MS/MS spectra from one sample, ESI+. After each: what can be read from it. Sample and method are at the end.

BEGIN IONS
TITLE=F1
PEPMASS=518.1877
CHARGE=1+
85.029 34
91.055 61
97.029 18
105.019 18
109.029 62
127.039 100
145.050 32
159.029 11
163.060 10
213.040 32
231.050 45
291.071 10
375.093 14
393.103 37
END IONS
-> C22H32NO13+; most likely C22H28O13 as [M+NH4]+. No structure assigned. tR 693 s.
Assigned peaks: 393.103 = C15H21O12+; 375.093 = C15H19O11+; 291.071 = C11H15O9+; 231.050 = C9H11O7+; 213.040 = C9H9O6+; 163.060 = C6H11O5+; 159.029 = C6H7O5+; 145.050 = C6H9O4+; 127.039 = C6H7O3+; 109.029 = C6H5O2+; 105.019 = C3H5O4+; 97.029 = C5H5O2+; 91.055 = C7H7+; 85.029 = C4H5O2+

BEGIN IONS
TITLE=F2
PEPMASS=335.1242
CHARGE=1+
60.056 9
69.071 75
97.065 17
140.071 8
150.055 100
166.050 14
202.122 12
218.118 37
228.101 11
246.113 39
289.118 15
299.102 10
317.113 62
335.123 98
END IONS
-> Composition C16H19N2O6+; not identified further. tR 772 s.
Assigned peaks: 335.123 = C16H19N2O6+ (precursor); 317.113 = C16H17N2O5+ loss of H2O; 289.118 = C15H17N2O4+ loss of CH2O2; 246.113 = C14H16NO3+ loss of C2H3NO3; 228.101 = C14H14NO2+; 218.118 = C13H16NO2+; 202.122 = C13H16NO+; 166.050 = C8H8NO3+; 150.055 = C8H8NO2+; 140.071 = C7H10NO2+; 97.065 = C6H9O+; 69.071 = C5H9+

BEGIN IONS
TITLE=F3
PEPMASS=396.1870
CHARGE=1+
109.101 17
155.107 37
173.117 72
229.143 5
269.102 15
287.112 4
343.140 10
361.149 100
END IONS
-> C16H30NO10+; most likely C16H26O10 as [M+NH4]+. No structure assigned. tR 702 s.
Assigned peaks: 361.149 = C16H25O9+ loss of H2O + NH3; 343.140 = C16H23O8+ loss of 2 H2O + NH3; 287.112 = C13H19O7+; 269.102 = C13H17O6+; 229.143 = C12H21O4+; 173.117 = C9H17O3+; 155.107 = C9H15O2+; 109.101 = C8H13+

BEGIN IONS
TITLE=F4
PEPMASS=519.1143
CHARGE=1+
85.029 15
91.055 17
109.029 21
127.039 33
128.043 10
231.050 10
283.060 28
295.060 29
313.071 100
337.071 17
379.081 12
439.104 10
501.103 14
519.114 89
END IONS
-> C24H23O13+; most likely C24H22O13 as [M+H]+. No structure assigned. tR 692 s.
Assigned peaks: 519.114 = C24H23O13+ (precursor); 501.103 = C24H21O12+ loss of H2O; 439.104 = C23H19O9+ loss of CH4O4; 379.081 = C21H15O7+; 337.071 = C19H13O6+; 313.071 = C17H13O6+; 295.060 = C17H11O5+; 283.060 = C16H11O5+; 231.050 = C9H11O7+; 127.039 = C6H7O3+; 109.029 = C6H5O2+; 91.055 = C7H7+; 85.029 = C4H5O2+

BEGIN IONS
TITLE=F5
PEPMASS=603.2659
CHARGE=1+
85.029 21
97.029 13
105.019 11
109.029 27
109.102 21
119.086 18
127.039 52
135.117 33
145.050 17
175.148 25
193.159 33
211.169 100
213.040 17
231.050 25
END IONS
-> Composition C28H43O14+; not identified further. tR 905 s.
Assigned peaks: 231.050 = C9H11O7+; 213.040 = C9H9O6+; 211.169 = C13H23O2+; 193.159 = C13H21O+; 175.148 = C13H19+; 145.050 = C6H9O4+; 135.117 = C10H15+; 127.039 = C6H7O3+; 119.086 = C9H11+; 109.102 = C8H13+; 109.029 = C6H5O2+; 105.019 = C3H5O4+; 97.029 = C5H5O2+; 85.029 = C4H5O2+

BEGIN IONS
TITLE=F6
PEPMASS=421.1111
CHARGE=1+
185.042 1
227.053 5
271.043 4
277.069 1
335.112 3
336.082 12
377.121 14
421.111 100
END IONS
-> C18H22NaO10+; most likely C18H22O10 as [M+Na]+. No structure assigned. tR 774 s.
Assigned peaks: 421.111 = C18H22NaO10+ (precursor); 377.121 = C17H22NaO8+ loss of CO2; 336.082 = C14H17NaO8+•; 335.112 = C17H19O7+ loss of CH3NaO3; 277.069 = C12H14NaO6+; 271.043 = C9H12NaO8+; 227.053 = C8H12NaO6+; 185.042 = C6H10NaO5+

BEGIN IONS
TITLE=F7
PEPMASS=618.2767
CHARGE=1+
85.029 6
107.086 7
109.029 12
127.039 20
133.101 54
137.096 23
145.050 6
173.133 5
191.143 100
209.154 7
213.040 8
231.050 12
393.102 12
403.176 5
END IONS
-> C28H44NO14+; most likely C28H40O14 as [M+NH4]+. No structure assigned. tR 889 s.
Assigned peaks: 393.102 = C15H21O12+; 231.050 = C9H11O7+; 213.040 = C9H9O6+; 209.154 = C13H21O2+; 191.143 = C13H19O+; 173.133 = C13H17+; 145.050 = C6H9O4+; 137.096 = C9H13O+; 133.101 = C10H13+; 127.039 = C6H7O3+; 109.029 = C6H5O2+; 107.086 = C8H11+; 85.029 = C4H5O2+
Candidates for C28H40O14 [M+NH4]+, with the chance of each: 0.13 CC1=CC(=O)CC(C)(C)C1C=CC(C)OC1OC(COC(=O)CC(=O)O)C(O)C(OC(=O)CC(C)(O)CC(=O)O)C1O (in silico); 0.87 none of these

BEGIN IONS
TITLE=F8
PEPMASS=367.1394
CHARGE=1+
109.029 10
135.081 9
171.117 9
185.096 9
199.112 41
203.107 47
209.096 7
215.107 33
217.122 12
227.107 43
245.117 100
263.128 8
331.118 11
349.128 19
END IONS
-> C18H23O8+; most likely C18H22O8 as [M+H]+. No structure assigned. tR 731 s.
Assigned peaks: 349.128 = C18H21O7+ loss of H2O; 331.118 = C18H19O6+ loss of 2 H2O; 263.128 = C15H19O4+; 245.117 = C15H17O3+; 227.107 = C15H15O2+; 217.122 = C14H17O2+; 215.107 = C14H15O2+; 209.096 = C15H13O+; 203.107 = C13H15O2+; 199.112 = C14H15O+; 185.096 = C13H13O+; 171.117 = C13H15+; 135.081 = C9H11O+; 109.029 = C6H5O2+

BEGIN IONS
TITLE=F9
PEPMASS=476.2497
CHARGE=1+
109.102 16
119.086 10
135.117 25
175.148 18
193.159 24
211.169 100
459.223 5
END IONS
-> C22H38NO10+; most likely C22H34O10 as [M+NH4]+. No structure assigned. tR 798 s.
Assigned peaks: 459.223 = C22H35O10+ loss of NH3; 211.169 = C13H23O2+; 193.159 = C13H21O+; 175.148 = C13H19+; 135.117 = C10H15+; 119.086 = C9H11+; 109.102 = C8H13+
Candidates for C22H34O10 [M+NH4]+, with the chance of each: 0.40 CC1=CC(=O)CC(C)(C)C1CCC(C)OC1OC(COC(=O)CC(=O)O)C(O)C(O)C1O; 0.60 none of these

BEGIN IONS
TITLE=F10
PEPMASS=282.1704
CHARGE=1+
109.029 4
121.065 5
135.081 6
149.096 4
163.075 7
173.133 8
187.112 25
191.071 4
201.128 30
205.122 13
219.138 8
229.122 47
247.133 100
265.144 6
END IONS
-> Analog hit: a known compound | C=CC(C)(O)CCC=C(C)C1CC=C(C)C(=O)O1 | [M+NH4]+ | delta +13.9793 | +O -H2. Ion C15H24NO4+, neutral C15H20O4. Treat the relationship as a lead only. tR 816 s.
Assigned peaks: 247.133 = C15H19O3+ loss of H2O + NH3; 229.122 = C15H17O2+ loss of 2 H2O + NH3; 219.138 = C14H19O2+ loss of CH5NO2; 201.128 = C14H17O+ loss of CH7NO3; 187.112 = C13H15O+ loss of C2H9NO3; 173.133 = C13H17+; 149.096 = C10H13O+; 135.081 = C9H11O+; 121.065 = C8H9O+; 109.029 = C6H5O2+

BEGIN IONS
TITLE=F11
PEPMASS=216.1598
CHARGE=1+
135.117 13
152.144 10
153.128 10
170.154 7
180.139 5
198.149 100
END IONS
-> Level 3: related to the [M+H]+ ion of a known compound, CCCC(C)CC(CN)CC(=O)O, with +CO (+27.9949 Da). Likely C11H21NO3, observed as [M+H]+. Treat the relationship as a lead only. tR 791 s.
Assigned peaks: 198.149 = C11H20NO2+ loss of H2O; 180.139 = C11H18NO+ loss of 2 H2O; 170.154 = C10H20NO+ loss of CH2O2; 153.128 = C10H17O+ loss of CH5NO2; 152.144 = C10H18N+ loss of CH2O2 + H2O; 135.117 = C10H15+ loss of CH7NO3

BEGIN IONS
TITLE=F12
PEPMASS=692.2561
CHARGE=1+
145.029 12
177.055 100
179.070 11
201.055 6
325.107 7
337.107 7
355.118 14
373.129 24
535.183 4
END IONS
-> C33H42NO15+; most likely C33H38O15 as [M+NH4]+. No structure assigned. Likely class: Lignan glycosides. tR 742 s.
Assigned peaks: 535.183 = C26H31O12+; 373.129 = C20H21O7+; 355.118 = C20H19O6+; 337.107 = C20H17O5+; 325.107 = C19H17O5+; 201.055 = C12H9O3+; 179.070 = C10H11O3+; 177.055 = C10H9O3+; 145.029 = C9H5O2+

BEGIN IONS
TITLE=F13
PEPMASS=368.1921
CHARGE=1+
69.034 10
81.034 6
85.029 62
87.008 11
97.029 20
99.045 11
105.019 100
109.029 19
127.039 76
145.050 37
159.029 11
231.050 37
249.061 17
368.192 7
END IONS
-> C15H30NO9+; most likely C15H26O9 as [M+NH4]+. No structure assigned. Likely class: Fatty Acyls. tR 778 s.
Assigned peaks: 368.192 = C15H30NO9+ (precursor); 159.029 = C6H7O5+; 145.050 = C6H9O4+; 127.039 = C6H7O3+; 109.029 = C6H5O2+; 105.019 = C3H5O4+; 99.045 = C5H7O2+; 97.029 = C5H5O2+; 87.008 = C3H3O3+; 85.029 = C4H5O2+; 81.034 = C5H5O+; 69.034 = C4H5O+
Candidates for C15H26O9 [M+NH4]+, with the chance of each: 0.18 CCCCCCOC1OC(COC(=O)CC(=O)O)C(O)C(O)C1O (in silico); 0.82 none of these

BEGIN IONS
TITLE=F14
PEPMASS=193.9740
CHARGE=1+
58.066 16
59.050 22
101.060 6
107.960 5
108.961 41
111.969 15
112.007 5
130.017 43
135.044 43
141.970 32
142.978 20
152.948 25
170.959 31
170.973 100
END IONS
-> No annotation. tR 704 s.

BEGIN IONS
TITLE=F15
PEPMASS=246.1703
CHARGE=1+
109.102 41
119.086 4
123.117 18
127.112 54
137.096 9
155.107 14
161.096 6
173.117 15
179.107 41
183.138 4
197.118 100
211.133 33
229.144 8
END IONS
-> Composition C12H24NO4+; not identified further. tR 853 s.
Assigned peaks: 229.144 = C12H21O4+ loss of NH3; 211.133 = C12H19O3+ loss of H2O + NH3; 197.118 = C11H17O3+ loss of CH7NO; 183.138 = C11H19O2+ loss of CH5NO2; 179.107 = C11H15O2+ loss of CH9NO2; 173.117 = C9H17O3+ loss of C3H7NO; 161.096 = C11H13O+ loss of CH11NO3; 155.107 = C9H15O2+ loss of C3H9NO2; 137.096 = C9H13O+; 127.112 = C8H15O+; 123.117 = C9H15+; 119.086 = C9H11+; 109.102 = C8H13+

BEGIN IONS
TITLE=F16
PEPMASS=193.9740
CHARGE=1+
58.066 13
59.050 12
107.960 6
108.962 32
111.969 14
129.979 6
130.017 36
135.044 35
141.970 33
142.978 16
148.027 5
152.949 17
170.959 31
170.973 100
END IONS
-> Not annotated. tR 770 s.

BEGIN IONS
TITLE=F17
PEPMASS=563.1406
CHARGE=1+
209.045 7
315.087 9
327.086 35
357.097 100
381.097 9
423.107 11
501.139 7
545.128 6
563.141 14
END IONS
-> C26H27O14+; most likely C26H26O14 as [M+H]+. No structure assigned. tR 760 s.
Assigned peaks: 563.141 = C26H27O14+ (precursor); 545.128 = C26H25O13+ loss of H2O; 501.139 = C25H25O11+ loss of CH2O3; 423.107 = C23H19O8+; 381.097 = C21H17O7+; 357.097 = C19H17O7+; 327.086 = C18H15O6+; 315.087 = C17H15O6+; 209.045 = C10H9O5+

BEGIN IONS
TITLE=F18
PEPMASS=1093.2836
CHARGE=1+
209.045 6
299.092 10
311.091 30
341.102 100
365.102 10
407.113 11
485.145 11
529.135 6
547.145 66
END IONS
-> Composition C52H53O26+; not identified further. Likely class: Flavonoids. tR 853 s.
Assigned peaks: 485.145 = C25H25O10+; 407.113 = C23H19O7+; 365.102 = C21H17O6+; 341.102 = C19H17O6+; 311.091 = C18H15O5+; 299.092 = C17H15O5+; 209.045 = C10H9O5+

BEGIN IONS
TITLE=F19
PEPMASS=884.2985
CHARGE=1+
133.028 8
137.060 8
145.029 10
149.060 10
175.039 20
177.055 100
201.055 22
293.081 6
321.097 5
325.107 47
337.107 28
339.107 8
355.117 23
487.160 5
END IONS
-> Unknown. tR 761 s.

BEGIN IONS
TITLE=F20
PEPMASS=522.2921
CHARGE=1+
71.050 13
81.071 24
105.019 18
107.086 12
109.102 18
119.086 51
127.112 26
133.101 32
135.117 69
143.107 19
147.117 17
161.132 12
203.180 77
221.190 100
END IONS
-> C24H44NO11+; most likely C24H40O11 as [M+NH4]+. No structure assigned. tR 811 s.
Assigned peaks: 221.190 = C15H25O+; 203.180 = C15H23+; 161.132 = C12H17+; 147.117 = C11H15+; 143.107 = C8H15O2+; 135.117 = C10H15+; 133.101 = C10H13+; 127.112 = C8H15O+; 119.086 = C9H11+; 109.102 = C8H13+; 107.086 = C8H11+; 105.019 = C3H5O4+; 81.071 = C6H9+; 71.050 = C4H7O+

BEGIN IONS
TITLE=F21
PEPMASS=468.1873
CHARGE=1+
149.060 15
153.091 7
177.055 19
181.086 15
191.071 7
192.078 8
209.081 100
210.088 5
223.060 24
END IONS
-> C22H30NO10+; most likely C22H26O10 as [M+NH4]+. No structure assigned. tR 728 s.
Assigned peaks: 223.060 = C11H11O5+; 209.081 = C11H13O4+; 191.071 = C11H11O3+; 181.086 = C10H13O3+; 177.055 = C10H9O3+; 153.091 = C9H13O2+; 149.060 = C9H9O2+

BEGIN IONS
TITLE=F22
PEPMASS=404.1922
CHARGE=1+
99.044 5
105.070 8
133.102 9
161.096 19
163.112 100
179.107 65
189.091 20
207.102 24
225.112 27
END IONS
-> C18H30NO9+; most likely C18H26O9 as [M+NH4]+. No structure assigned. tR 754 s.
Assigned peaks: 225.112 = C12H17O4+; 207.102 = C12H15O3+; 189.091 = C12H13O2+; 179.107 = C11H15O2+; 163.112 = C11H15O+; 161.096 = C11H13O+; 133.102 = C10H13+; 105.070 = C8H9+; 99.044 = C5H7O2+

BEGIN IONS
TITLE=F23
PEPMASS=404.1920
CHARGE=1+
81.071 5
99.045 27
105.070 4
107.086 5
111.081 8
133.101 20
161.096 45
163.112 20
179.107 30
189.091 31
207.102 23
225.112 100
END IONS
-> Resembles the [M+NH4]+ spectrum of Deoxyloganic acid (Not validated) (CC1CCC2C(C(=O)O)=COC(OC3OC(CO)C(O)C(O)C3O)C12, m/z 378.1759); the precursor differs by +C2H2. Ion C18H30NO9+, neutral C18H26O9. The formula is firmer than the structure. tR 717 s.
Assigned peaks: 225.112 = C12H17O4+; 207.102 = C12H15O3+; 189.091 = C12H13O2+; 179.107 = C11H15O2+; 163.112 = C11H15O+; 161.096 = C11H13O+; 133.101 = C10H13+; 111.081 = C7H11O+; 107.086 = C8H11+; 105.070 = C8H9+; 81.071 = C6H9+

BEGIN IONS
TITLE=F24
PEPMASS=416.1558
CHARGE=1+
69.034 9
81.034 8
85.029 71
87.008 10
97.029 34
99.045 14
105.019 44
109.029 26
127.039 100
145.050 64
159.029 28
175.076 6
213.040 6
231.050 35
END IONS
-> C18H26NO10+; most likely C18H22O10 as [M+NH4]+. No structure assigned. tR 786 s.
Assigned peaks: 231.050 = C9H11O7+; 213.040 = C9H9O6+; 175.076 = C11H11O2+; 159.029 = C6H7O5+; 145.050 = C6H9O4+; 127.039 = C6H7O3+; 109.029 = C6H5O2+; 105.019 = C3H5O4+; 99.045 = C5H7O2+; 97.029 = C5H5O2+; 87.008 = C3H3O3+; 85.029 = C4H5O2+; 81.034 = C5H5O+; 69.034 = C4H5O+

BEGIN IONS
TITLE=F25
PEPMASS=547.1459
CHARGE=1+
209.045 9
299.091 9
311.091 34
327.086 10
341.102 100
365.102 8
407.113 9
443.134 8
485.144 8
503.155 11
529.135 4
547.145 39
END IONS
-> C26H27O13+; most likely C26H26O13 as [M+H]+. No structure assigned. Likely class: Flavonoids. tR 879 s.
Assigned peaks: 547.145 = C26H27O13+ (precursor); 529.135 = C26H25O12+ loss of H2O; 503.155 = C25H27O11+ loss of CO2; 485.144 = C25H25O10+ loss of CH2O3; 443.134 = C23H23O9+; 407.113 = C23H19O7+; 365.102 = C21H17O6+; 341.102 = C19H17O6+; 327.086 = C18H15O6+; 311.091 = C18H15O5+; 299.091 = C17H15O5+; 209.045 = C10H9O5+

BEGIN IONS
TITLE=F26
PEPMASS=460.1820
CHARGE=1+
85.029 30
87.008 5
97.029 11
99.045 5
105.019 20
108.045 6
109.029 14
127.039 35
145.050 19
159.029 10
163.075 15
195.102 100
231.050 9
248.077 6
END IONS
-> C20H30NO11+; most likely C20H26O11 as [M+NH4]+. No structure assigned. tR 817 s.
Assigned peaks: 248.077 = C9H14NO7+; 231.050 = C9H11O7+; 195.102 = C11H15O3+; 163.075 = C10H11O2+; 159.029 = C6H7O5+; 145.050 = C6H9O4+; 127.039 = C6H7O3+; 109.029 = C6H5O2+; 105.019 = C3H5O4+; 99.045 = C5H7O2+; 97.029 = C5H5O2+; 87.008 = C3H3O3+; 85.029 = C4H5O2+
Candidates for C20H26O11 [M+NH4]+, with the chance of each: 0.11 C=CCc1cc(OC)c(OC2OC(COC(=O)CC(=O)O)C(O)C(O)C2O)c(OC)c1 (in silico); 0.89 none of these

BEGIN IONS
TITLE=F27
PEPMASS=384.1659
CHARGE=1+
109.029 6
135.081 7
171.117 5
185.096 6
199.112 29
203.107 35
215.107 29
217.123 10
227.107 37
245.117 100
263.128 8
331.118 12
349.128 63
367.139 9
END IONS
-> C18H26NO8+; most likely C18H22O8 as [M+NH4]+. No structure assigned. Likely class: Prenol lipids. tR 732 s.
Assigned peaks: 367.139 = C18H23O8+ loss of NH3; 349.128 = C18H21O7+ loss of H2O + NH3; 331.118 = C18H19O6+ loss of 2 H2O + NH3; 263.128 = C15H19O4+; 245.117 = C15H17O3+; 227.107 = C15H15O2+; 217.123 = C14H17O2+; 215.107 = C14H15O2+; 203.107 = C13H15O2+; 199.112 = C14H15O+; 185.096 = C13H13O+; 171.117 = C13H15+; 135.081 = C9H11O+; 109.029 = C6H5O2+

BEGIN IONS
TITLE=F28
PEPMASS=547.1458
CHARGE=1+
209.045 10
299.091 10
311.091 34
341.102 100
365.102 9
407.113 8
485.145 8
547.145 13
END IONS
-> Composition C26H27O13+; not identified further. tR 850 s.
Assigned peaks: 547.145 = C26H27O13+ (precursor); 485.145 = C25H25O10+ loss of CH2O3; 407.113 = C23H19O7+; 365.102 = C21H17O6+; 341.102 = C19H17O6+; 311.091 = C18H15O5+; 299.091 = C17H15O5+; 209.045 = C10H9O5+

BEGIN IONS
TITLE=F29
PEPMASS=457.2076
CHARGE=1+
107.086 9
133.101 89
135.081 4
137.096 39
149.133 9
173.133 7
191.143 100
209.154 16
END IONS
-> Composition C22H33O10+; not identified further. tR 781 s.
Assigned peaks: 209.154 = C13H21O2+; 191.143 = C13H19O+; 173.133 = C13H17+; 149.133 = C11H17+; 137.096 = C9H13O+; 135.081 = C9H11O+; 133.101 = C10H13+; 107.086 = C8H11+

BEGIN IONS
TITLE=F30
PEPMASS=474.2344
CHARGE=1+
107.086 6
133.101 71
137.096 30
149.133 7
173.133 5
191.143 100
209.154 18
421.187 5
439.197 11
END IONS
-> C22H36NO10+; most likely C22H32O10 as [M+NH4]+. No structure assigned. tR 781 s.
Assigned peaks: 439.197 = C22H31O9+ loss of H2O + NH3; 421.187 = C22H29O8+ loss of 2 H2O + NH3; 209.154 = C13H21O2+; 191.143 = C13H19O+; 173.133 = C13H17+; 149.133 = C11H17+; 137.096 = C9H13O+; 133.101 = C10H13+; 107.086 = C8H11+
Candidates for C22H32O10 [M+NH4]+, with the chance of each: 0.18 CC1=CC(=O)CC(C)(C)C1C=CC(C)OC1OC(COC(=O)CC(=O)O)C(O)C(O)C1O (in silico); 0.82 none of these

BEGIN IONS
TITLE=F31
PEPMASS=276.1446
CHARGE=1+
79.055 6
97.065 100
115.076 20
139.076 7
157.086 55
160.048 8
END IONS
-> C12H22NO6+; most likely C12H18O6 as [M+NH4]+. No structure assigned. tR 880 s.
Assigned peaks: 157.086 = C8H13O3+; 139.076 = C8H11O2+; 115.076 = C6H11O2+; 97.065 = C6H9O+; 79.055 = C6H7+

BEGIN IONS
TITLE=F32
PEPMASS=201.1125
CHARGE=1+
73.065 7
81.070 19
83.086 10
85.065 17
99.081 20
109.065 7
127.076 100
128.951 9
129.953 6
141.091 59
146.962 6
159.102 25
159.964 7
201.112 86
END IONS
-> Composition C10H17O4+; not identified further. tR 915 s.
Assigned peaks: 201.112 = C10H17O4+ (precursor); 159.102 = C8H15O3+ loss of C2H2O; 141.091 = C8H13O2+ loss of C2H4O2; 127.076 = C7H11O2+ loss of C3H6O2; 109.065 = C7H9O+ loss of C3H8O3; 99.081 = C6H11O+; 85.065 = C5H9O+; 83.086 = C6H11+; 81.070 = C6H9+; 73.065 = C4H9O+

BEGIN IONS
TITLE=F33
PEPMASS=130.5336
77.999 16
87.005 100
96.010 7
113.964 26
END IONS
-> Not annotated. tR 910 s.

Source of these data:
Sample origin: Piper auritum
Instrument: Q Exactive
Material: leaf
Data set: Chemotyping of leaf and stem of 5 species of the genus Piper
Keywords: piper
